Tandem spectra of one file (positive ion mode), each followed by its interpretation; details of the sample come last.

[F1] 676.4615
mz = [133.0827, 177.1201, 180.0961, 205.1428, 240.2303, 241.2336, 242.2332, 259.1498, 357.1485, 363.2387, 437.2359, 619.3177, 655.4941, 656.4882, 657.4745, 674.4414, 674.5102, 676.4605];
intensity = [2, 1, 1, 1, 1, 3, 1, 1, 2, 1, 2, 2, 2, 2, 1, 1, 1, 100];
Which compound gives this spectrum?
No annotation. Eluted at 358 s.

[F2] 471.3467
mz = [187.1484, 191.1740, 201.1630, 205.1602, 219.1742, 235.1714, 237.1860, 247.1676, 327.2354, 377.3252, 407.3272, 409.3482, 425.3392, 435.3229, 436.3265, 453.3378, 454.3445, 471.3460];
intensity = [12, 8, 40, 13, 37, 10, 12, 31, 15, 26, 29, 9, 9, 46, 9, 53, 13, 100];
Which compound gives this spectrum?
The ion is C30H47O4+. Class: Prenol lipids. Eluted at 367 s.

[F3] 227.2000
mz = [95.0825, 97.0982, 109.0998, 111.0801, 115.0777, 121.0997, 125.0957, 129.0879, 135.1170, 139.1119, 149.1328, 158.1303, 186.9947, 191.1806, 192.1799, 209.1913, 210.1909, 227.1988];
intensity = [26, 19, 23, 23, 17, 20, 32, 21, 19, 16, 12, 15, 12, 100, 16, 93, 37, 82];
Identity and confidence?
C14H27O2+; most likely C14H26O2 as [M+H]+. No structure assigned. Eluted at 395 s.

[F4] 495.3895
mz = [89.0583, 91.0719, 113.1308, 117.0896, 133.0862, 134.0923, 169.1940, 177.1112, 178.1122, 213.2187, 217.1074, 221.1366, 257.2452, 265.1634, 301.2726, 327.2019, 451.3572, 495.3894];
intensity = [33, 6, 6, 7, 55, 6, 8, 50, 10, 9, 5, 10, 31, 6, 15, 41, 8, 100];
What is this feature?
C26H55O8+; most likely C26H54O8 as [M+H]+. No structure assigned. Class: Organooxygen compounds. Eluted at 400 s.
Ranked candidates for C26H54O8 [M+H]+: Dodecylheptaglycol, CCCCCCCCCCCCOCCOCCOCCOCCOCCOCCOCCO: 0.48; not listed: 0.52

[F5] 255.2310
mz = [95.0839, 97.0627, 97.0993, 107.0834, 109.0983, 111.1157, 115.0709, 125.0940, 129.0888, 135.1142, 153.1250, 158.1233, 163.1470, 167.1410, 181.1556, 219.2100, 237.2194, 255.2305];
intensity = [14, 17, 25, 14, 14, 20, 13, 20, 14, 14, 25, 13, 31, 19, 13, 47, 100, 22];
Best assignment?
The ion is C16H31O2+. Eluted at 430 s.

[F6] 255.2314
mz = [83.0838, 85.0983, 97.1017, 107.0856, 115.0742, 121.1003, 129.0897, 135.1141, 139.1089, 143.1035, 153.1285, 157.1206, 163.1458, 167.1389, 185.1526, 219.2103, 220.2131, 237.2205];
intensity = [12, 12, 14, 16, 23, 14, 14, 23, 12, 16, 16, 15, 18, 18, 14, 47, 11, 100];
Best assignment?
The ion is C16H31O2+. Eluted at 431 s.

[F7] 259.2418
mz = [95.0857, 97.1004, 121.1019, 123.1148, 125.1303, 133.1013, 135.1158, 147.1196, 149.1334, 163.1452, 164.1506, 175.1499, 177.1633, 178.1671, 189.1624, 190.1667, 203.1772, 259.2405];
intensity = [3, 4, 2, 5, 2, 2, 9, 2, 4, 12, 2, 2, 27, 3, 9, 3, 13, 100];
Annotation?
The ion is C19H31+. Eluted at 439 s.

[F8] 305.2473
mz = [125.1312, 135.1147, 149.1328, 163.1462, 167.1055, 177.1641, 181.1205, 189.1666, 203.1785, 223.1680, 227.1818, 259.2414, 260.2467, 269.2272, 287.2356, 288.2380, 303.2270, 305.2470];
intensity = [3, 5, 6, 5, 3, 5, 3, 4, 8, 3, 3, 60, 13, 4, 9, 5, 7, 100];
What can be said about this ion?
The ion is C20H33O2+. Eluted at 441 s.

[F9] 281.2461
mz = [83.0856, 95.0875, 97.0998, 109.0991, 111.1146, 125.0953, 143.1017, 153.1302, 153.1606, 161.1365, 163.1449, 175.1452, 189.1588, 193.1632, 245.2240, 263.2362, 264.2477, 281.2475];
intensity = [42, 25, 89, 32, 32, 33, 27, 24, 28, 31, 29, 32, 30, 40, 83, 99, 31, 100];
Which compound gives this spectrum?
The ion is C18H33O2+. Eluted at 441 s.

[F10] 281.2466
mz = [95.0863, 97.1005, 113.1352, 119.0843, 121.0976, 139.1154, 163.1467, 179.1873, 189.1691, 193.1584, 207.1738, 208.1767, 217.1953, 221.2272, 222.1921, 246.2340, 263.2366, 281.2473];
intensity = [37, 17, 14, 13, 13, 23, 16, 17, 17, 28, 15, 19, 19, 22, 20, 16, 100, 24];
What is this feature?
The ion is C18H33O2+. Eluted at 442 s.

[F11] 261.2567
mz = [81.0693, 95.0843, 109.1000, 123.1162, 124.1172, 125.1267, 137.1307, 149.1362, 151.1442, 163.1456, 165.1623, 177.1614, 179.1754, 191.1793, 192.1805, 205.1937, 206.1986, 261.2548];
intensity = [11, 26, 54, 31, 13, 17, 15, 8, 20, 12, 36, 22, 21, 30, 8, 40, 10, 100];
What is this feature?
The ion is C19H33+. Eluted at 455 s.

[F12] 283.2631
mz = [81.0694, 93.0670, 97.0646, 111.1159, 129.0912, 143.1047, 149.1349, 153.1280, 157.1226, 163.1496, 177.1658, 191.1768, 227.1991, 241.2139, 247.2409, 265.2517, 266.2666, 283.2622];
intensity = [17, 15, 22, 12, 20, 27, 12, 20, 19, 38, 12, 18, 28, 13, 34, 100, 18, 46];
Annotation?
The ion is C18H35O2+. Class: Fatty Acyls. Eluted at 464 s.

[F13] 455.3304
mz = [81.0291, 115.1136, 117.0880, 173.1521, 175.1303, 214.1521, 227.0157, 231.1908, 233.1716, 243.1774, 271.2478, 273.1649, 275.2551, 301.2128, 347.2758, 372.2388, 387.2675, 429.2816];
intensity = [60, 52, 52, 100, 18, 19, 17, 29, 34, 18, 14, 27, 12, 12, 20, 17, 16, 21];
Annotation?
Unassigned. Eluted at 472 s.

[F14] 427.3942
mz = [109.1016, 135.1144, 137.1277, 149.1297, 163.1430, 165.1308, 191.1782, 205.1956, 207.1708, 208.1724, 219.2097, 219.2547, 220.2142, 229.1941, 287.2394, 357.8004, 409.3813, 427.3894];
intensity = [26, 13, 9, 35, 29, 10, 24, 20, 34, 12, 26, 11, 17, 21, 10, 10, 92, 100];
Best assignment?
The ion is C30H51O+. Class: Prenol lipids. Eluted at 479 s.

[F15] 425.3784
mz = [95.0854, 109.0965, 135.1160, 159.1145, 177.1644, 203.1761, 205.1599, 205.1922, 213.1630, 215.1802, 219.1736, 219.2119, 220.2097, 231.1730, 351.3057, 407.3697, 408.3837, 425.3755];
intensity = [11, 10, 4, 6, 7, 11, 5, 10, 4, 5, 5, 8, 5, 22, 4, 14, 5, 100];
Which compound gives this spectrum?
The ion is C30H49O+. Eluted at 484 s.
Ranked candidates for C30H50O2 [M+H-H2O]+: Betulin, C=C(C)C1CCC2(CO)CCC3(C)C(CCC4C5(C)CCC(O)C(C)(C)C5CCC43C)C12: 0.24; not listed: 0.76

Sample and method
Species: Homo sapiens
MS platform: maXis
Preparation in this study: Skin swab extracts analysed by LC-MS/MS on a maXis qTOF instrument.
Study design: Skin swab extracts from human subjects, including lesions, were analysed by LC-MS/MS for untargeted metabolomics. Swabs were arranged on two plates, with blanks, pooled QCs, saline and lotion controls.
This injection: material: skin swab extract
Data set: skin swabs
Accession: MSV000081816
